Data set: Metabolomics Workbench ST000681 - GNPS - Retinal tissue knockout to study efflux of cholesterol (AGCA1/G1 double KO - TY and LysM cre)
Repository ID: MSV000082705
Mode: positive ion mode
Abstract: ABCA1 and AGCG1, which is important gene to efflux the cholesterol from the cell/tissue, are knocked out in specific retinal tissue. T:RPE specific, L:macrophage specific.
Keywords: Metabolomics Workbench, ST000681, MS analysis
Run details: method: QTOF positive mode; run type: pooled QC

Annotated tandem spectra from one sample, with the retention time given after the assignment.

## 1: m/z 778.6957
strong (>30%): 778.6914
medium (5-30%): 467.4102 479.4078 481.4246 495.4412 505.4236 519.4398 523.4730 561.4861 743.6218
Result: The ion is C48H92NO6+. Estimated probability 0.93. RT 9.7 min.
Annotated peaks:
  m/z 467.4102 C29H55O4+
  m/z 479.4078 C30H55O4+
  m/z 481.4246 C30H57O4+
  m/z 495.4412 C31H59O4+
  m/z 505.4236 C32H57O4+
  m/z 519.4398 C33H59O4+
  m/z 523.4730 C33H63O4+
  m/z 561.4861 C36H65O4+
  m/z 778.6914 C48H92NO6+ precursor

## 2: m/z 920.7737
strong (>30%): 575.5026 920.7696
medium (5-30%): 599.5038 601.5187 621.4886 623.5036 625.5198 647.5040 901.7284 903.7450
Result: Lipid: TG 56:8 (C59H98O6, [M+NH4]+). RT 10.0 min.
Annotated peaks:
  m/z 575.5026 C37H67O4+
  m/z 599.5038 C39H67O4+
  m/z 601.5187 C39H69O4+
  m/z 621.4886 C41H65O4+
  m/z 623.5036 C41H67O4+
  m/z 625.5198 C41H69O4+
  m/z 647.5040 C43H67O4+
  m/z 903.7450 C59H99O6+ (loss of NH3)
  m/z 920.7696 C59H102NO6+ precursor

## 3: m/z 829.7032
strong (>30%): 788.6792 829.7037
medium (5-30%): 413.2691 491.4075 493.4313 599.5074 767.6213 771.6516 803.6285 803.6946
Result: The ion is C51H93N2O6+. This ion alone may not settle the call. Estimated probability 0.93. RT 9.4 min.
Annotated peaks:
  m/z 413.2691 C26H37O4+
  m/z 771.6516 C49H87O6+ (loss of C2H6N2)
  m/z 788.6792 C49H90NO6+ (loss of C2H3N)
  m/z 803.6946 C50H93NO6+•
  m/z 829.7037 C51H93N2O6+ precursor

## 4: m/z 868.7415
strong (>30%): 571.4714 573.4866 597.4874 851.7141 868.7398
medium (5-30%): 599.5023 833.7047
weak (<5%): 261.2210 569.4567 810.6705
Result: triacylglycerol; TG 52:6; C55H94O6; [M+NH4]+. Only the total of carbons and double bonds is known. RT 9.8 min.
Annotated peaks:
  m/z 261.2210 C18H29O+
  m/z 569.4567 C37H61O4+
  m/z 571.4714 C37H63O4+
  m/z 573.4866 C37H65O4+
  m/z 597.4874 C39H65O4+
  m/z 599.5023 C39H67O4+
  m/z 833.7047 C55H93O5+ (loss of H2O + NH3)
  m/z 851.7141 C55H95O6+ (loss of NH3)
  m/z 868.7398 C55H98NO6+ precursor

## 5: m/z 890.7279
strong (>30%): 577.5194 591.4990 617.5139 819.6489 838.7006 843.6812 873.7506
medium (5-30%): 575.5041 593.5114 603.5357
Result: Ion formula probably C57H96NO6+. RT 9.5 min.
Annotated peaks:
  m/z 575.5041 C37H67O4+
  m/z 577.5194 C37H69O4+
  m/z 591.4990 C37H67O5+
  m/z 593.5114 C37H69O5+
  m/z 603.5357 C39H71O4+
  m/z 617.5139 C39H69O5+
  m/z 819.6489 C53H87O6+ (loss of C4H9N)
  m/z 843.6812 C56H91O5+ (loss of CH5NO)

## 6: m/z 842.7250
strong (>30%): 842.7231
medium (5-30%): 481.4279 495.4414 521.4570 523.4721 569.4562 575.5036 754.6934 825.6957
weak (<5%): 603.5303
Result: The ion is C53H96NO6+. Likely class: Glycerolipids. Estimated probability 0.99. RT 9.9 min.
Annotated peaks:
  m/z 481.4279 C33H55NO+•
  m/z 495.4414 C31H59O4+
  m/z 521.4570 C33H61O4+
  m/z 523.4721 C33H63O4+
  m/z 569.4562 C37H61O4+
  m/z 575.5036 C37H67O4+
  m/z 603.5303 C39H71O4+
  m/z 754.6934 C46H92NO6+ (loss of C7H4)
  m/z 825.6957 C53H93O6+ (loss of NH3)
  m/z 842.7231 C53H96NO6+ precursor

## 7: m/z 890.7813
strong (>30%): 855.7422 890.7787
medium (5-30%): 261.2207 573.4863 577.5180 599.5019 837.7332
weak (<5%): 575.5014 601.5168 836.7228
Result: Likely formula C55H100O7 ([M+NH4]+, ion C55H104NO7+). Likely class: Glycerolipids. Estimated probability 0.99. RT 9.2 min.
Annotated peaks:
  m/z 261.2207 C18H29O+
  m/z 573.4863 C37H65O4+
  m/z 577.5180 C37H69O4+
  m/z 837.7332 C55H97O5+ (loss of 2 H2O + NH3)
  m/z 855.7422 C55H99O6+ (loss of H2O + NH3)
  m/z 890.7787 C55H104NO7+ precursor

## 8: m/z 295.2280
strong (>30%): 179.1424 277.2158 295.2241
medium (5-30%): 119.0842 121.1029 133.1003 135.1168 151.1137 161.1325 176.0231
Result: The ion is C18H31O3+. Estimated probability 1.00. RT 9.4 min.
Annotated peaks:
  m/z 133.1003 C10H13+
  m/z 135.1168 C10H15+
  m/z 161.1325 C12H17+
  m/z 179.1424 C12H19O+
  m/z 277.2158 C18H29O2+ (loss of H2O)
  m/z 295.2241 C18H31O3+ precursor

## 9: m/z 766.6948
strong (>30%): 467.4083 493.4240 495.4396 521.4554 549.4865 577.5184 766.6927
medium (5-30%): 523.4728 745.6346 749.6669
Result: Lipid: TG 44:1 (C47H88O6, [M+NH4]+). RT 9.7 min.
Annotated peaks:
  m/z 467.4083 C29H55O4+
  m/z 493.4240 C31H57O4+
  m/z 495.4396 C31H59O4+
  m/z 521.4554 C33H61O4+
  m/z 523.4728 C33H63O4+
  m/z 549.4865 C35H65O4+
  m/z 577.5184 C37H69O4+
  m/z 749.6669 C47H89O6+ (loss of NH3)
  m/z 766.6927 C47H92NO6+ precursor

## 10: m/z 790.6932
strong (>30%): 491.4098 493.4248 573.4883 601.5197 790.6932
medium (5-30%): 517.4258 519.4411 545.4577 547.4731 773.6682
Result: triacylglycerol; TG 46:3; C49H88O6; [M+NH4]+. RT 9.6 min.
Annotated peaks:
  m/z 491.4098 C31H55O4+
  m/z 493.4248 C31H57O4+
  m/z 517.4258 C33H57O4+
  m/z 519.4411 C33H59O4+
  m/z 545.4577 C35H61O4+
  m/z 547.4731 C35H63O4+
  m/z 573.4883 C37H65O4+
  m/z 601.5197 C39H69O4+
  m/z 773.6682 C49H89O6+ (loss of NH3)
  m/z 790.6932 C49H92NO6+ precursor

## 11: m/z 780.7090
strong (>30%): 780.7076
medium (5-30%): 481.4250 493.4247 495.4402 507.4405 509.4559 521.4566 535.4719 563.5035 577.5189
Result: Level 3: TG 45:1 | C48H90O6 | [M+NH4]+. RT 9.9 min.
Annotated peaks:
  m/z 481.4250 C30H57O4+
  m/z 493.4247 C31H57O4+
  m/z 495.4402 C31H59O4+
  m/z 507.4405 C32H59O4+
  m/z 509.4559 C32H61O4+
  m/z 521.4566 C33H61O4+
  m/z 535.4719 C34H63O4+
  m/z 563.5035 C36H67O4+
  m/z 577.5189 C37H69O4+
  m/z 780.7076 C48H94NO6+ precursor

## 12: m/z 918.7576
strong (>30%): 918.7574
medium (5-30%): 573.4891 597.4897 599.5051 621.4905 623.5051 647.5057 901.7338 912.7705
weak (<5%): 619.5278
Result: The ion is C59H100NO6+. Estimated probability 1.00. RT 9.8 min.
Annotated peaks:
  m/z 619.5278 C39H71O5+
  m/z 621.4905 C41H65O4+
  m/z 623.5051 C41H67O4+
  m/z 647.5057 C43H67O4+
  m/z 918.7574 C59H100NO6+ precursor

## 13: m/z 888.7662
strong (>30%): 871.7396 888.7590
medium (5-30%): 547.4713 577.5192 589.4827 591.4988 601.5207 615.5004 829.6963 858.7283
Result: Likely formula C55H98O7 ([M+NH4]+, ion C55H102NO7+). Estimated probability 0.98. RT 9.4 min.
Annotated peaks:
  m/z 547.4713 C35H63O4+
  m/z 577.5192 C37H69O4+
  m/z 589.4827 C37H65O5+
  m/z 591.4988 C37H67O5+
  m/z 601.5207 C39H69O4+
  m/z 615.5004 C39H67O5+
  m/z 858.7283 C54H98O7+•
  m/z 871.7396 C55H99O7+ (loss of NH3)
  m/z 888.7590 C55H102NO7+ precursor

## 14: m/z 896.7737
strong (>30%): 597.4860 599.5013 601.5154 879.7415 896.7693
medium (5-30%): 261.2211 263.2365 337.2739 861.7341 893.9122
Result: triacylglycerol; TG 54:6; C57H98O6; [M+NH4]+. Sum composition; the individual chains are not resolved. RT 10.0 min.
Annotated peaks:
  m/z 261.2211 C18H29O+
  m/z 263.2365 C18H31O+
  m/z 337.2739 C21H37O3+
  m/z 597.4860 C39H65O4+
  m/z 599.5013 C39H67O4+
  m/z 601.5154 C39H69O4+
  m/z 861.7341 C57H97O5+ (loss of H2O + NH3)
  m/z 879.7415 C57H99O6+ (loss of NH3)
  m/z 896.7693 C57H102NO6+ precursor

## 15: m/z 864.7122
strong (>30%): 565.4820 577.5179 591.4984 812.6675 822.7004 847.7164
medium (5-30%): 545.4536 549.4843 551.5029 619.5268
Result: The ion is C55H94NO6+. Likely class: Glycerolipids. Estimated probability 0.99. RT 9.4 min.
Annotated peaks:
  m/z 545.4536 C35H61O4+
  m/z 549.4843 C35H65O4+
  m/z 551.5029 C35H67O4+
  m/z 565.4820 C35H65O5+
  m/z 577.5179 C37H69O4+
  m/z 591.4984 C37H67O5+
  m/z 619.5268 C39H71O5+
  m/z 812.6675 C55H88O4+•
  m/z 822.7004 C53H92NO5+ (loss of C2H2O)

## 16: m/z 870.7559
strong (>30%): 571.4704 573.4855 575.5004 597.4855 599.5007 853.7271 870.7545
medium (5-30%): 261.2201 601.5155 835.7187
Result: triacylglycerol; TG 52:5; C55H96O6; [M+NH4]+. RT 10.0 min.
Annotated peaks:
  m/z 261.2201 C18H29O+
  m/z 571.4704 C37H63O4+
  m/z 573.4855 C37H65O4+
  m/z 575.5004 C37H67O4+
  m/z 597.4855 C39H65O4+
  m/z 599.5007 C39H67O4+
  m/z 601.5155 C39H69O4+
  m/z 835.7187 C55H95O5+ (loss of H2O + NH3)
  m/z 853.7271 C55H97O6+ (loss of NH3)
  m/z 870.7545 C55H100NO6+ precursor

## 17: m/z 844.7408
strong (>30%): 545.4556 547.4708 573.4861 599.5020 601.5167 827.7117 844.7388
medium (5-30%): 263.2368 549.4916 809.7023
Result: Level 3: TG 50:4 | C53H94O6 | [M+NH4]+. Sum composition; the individual chains are not resolved. RT 9.9 min.
Annotated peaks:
  m/z 263.2368 C18H31O+
  m/z 545.4556 C35H61O4+
  m/z 547.4708 C35H63O4+
  m/z 573.4861 C37H65O4+
  m/z 599.5020 C39H67O4+
  m/z 601.5167 C39H69O4+
  m/z 809.7023 C53H93O5+ (loss of H2O + NH3)
  m/z 827.7117 C53H95O6+ (loss of NH3)
  m/z 844.7388 C53H98NO6+ precursor

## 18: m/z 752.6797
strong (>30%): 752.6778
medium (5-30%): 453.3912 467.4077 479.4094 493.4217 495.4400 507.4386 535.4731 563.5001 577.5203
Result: triacylglycerol; TG 43:1; C46H86O6; [M+NH4]+. RT 9.7 min.
Annotated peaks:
  m/z 453.3912 C28H53O4+
  m/z 467.4077 C29H55O4+
  m/z 479.4094 C30H55O4+
  m/z 493.4217 C31H57O4+
  m/z 495.4400 C31H59O4+
  m/z 507.4386 C32H59O4+
  m/z 535.4731 C34H63O4+
  m/z 563.5001 C36H67O4+
  m/z 577.5203 C37H69O4+
  m/z 752.6778 C46H90NO6+ precursor

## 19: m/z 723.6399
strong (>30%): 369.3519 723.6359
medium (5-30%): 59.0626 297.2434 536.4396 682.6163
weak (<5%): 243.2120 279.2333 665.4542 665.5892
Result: The ion is C47H83N2O3+. This ion alone may not settle the call. Estimated probability 0.91. RT 9.6 min.
Annotated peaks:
  m/z 297.2434 C18H33O3+
  m/z 369.3519 C27H45+
  m/z 665.5892 C45H77O3+ (loss of C2H6N2)
  m/z 682.6163 C45H80NO3+ (loss of C2H3N)
  m/z 723.6359 C47H83N2O3+ precursor

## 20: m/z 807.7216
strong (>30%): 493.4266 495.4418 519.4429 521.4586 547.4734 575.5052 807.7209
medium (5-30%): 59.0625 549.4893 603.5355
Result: The ion is C49H95N2O6+. This ion alone may not settle the call. Estimated probability 0.91. RT 9.8 min.
Annotated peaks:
  m/z 493.4266 C31H57O4+
  m/z 495.4418 C31H59O4+
  m/z 519.4429 C33H59O4+
  m/z 521.4586 C33H61O4+
  m/z 547.4734 C35H63O4+
  m/z 549.4893 C35H65O4+
  m/z 575.5052 C37H67O4+
  m/z 603.5355 C39H71O4+
  m/z 807.7209 C49H95N2O6+ precursor

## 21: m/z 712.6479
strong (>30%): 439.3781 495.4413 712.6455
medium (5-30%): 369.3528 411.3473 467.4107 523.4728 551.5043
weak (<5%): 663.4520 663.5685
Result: [M+NH4]+ of TG 40:0, C43H82O6 (rule-based lipid annotation). Sum composition; the individual chains are not resolved. RT 9.4 min.
Annotated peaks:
  m/z 369.3528 C27H45+
  m/z 411.3473 C25H47O4+
  m/z 439.3781 C27H51O4+
  m/z 467.4107 C29H55O4+
  m/z 495.4413 C31H59O4+
  m/z 523.4728 C33H63O4+
  m/z 551.5043 C35H67O4+
  m/z 712.6455 C43H86NO6+ precursor

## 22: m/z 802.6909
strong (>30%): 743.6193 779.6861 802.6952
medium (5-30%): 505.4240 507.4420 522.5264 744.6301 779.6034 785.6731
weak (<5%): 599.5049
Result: Lipid: TG 47:4 (C50H88O6, [M+NH4]+). Sum composition; the individual chains are not resolved. RT 9.5 min.
Annotated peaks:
  m/z 505.4240 C32H57O4+
  m/z 507.4420 C32H59O4+
  m/z 522.5264 C34H68NO2+
  m/z 599.5049 C39H67O4+
  m/z 743.6193 C47H83O6+ (loss of C3H9N)
  m/z 802.6952 C50H92NO6+ precursor

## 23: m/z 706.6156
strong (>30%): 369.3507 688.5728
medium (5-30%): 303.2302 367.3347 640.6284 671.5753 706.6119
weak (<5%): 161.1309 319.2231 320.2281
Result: [M+NH4]+ of CE 20:4;O, C47H76O3. Estimated probability 0.93. RT 9.2 min.
Annotated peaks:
  m/z 303.2302 C20H31O2+
  m/z 367.3347 C27H43+
  m/z 369.3507 C27H45+
  m/z 671.5753 C47H75O2+ (loss of H2O + NH3)
  m/z 706.6119 C47H80NO3+ precursor

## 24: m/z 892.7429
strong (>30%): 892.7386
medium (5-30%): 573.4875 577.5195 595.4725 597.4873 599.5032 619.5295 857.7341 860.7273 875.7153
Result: The ion is C57H98NO6+. Likely class: Glycerolipids. Estimated probability 1.00. RT 9.7 min.
Annotated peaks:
  m/z 573.4875 C37H65O4+
  m/z 577.5195 C37H69O4+
  m/z 595.4725 C39H63O4+
  m/z 597.4873 C39H65O4+
  m/z 599.5032 C39H67O4+
  m/z 619.5295 C39H71O5+
  m/z 875.7153 C57H95O6+ (loss of NH3)
  m/z 892.7386 C57H98NO6+ precursor

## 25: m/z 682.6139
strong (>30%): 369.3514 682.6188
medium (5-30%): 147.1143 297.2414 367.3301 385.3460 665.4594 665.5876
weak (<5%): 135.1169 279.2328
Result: [M+NH4]+ of CE 18:2;O, C45H76O3. Estimated probability 0.95. RT 9.8 min.
Annotated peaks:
  m/z 135.1169 C10H15+
  m/z 279.2328 C18H31O2+
  m/z 297.2414 C18H33O3+
  m/z 369.3514 C27H45+
  m/z 385.3460 C27H45O+
  m/z 665.5876 C45H77O3+ (loss of NH3)
  m/z 682.6188 C45H80NO3+ precursor
